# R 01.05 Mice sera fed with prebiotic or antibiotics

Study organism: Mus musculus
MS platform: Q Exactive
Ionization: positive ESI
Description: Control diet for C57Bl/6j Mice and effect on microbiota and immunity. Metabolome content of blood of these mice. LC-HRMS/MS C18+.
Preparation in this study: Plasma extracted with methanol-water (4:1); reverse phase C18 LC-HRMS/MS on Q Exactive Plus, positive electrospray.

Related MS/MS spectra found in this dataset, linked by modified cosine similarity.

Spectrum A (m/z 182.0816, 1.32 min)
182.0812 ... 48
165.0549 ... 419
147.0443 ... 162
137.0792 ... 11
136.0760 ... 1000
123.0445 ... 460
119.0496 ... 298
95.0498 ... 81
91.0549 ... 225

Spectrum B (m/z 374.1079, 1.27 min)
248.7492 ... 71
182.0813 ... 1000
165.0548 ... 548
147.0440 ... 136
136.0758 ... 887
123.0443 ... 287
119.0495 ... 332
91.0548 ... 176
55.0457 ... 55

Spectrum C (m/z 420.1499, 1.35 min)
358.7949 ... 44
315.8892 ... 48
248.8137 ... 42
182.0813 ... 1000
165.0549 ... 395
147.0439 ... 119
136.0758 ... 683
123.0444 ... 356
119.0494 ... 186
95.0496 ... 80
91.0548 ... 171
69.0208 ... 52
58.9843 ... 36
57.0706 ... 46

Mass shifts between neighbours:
B - A: 192.0264 (+C6H8O7)
C - A: 238.0683 (+C8H14O8)

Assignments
A: Neutral formula C9H11NO3 ([M+H]+); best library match Tyrosine, SMILES NC(Cc1ccc(O)cc1)C(=O)O. Compound class: Organic acids and derivatives > Carboxylic acids and derivatives.
B: Assigned ions: 182.0813 C9H12NO3+, 165.0548 C9H9O3+, 123.0443 C7H7O2+, 119.0495 C8H7O+. Level 4: C15H20NO10+.
C: Precursor ion composition C17H26NO11+; no structure assigned.
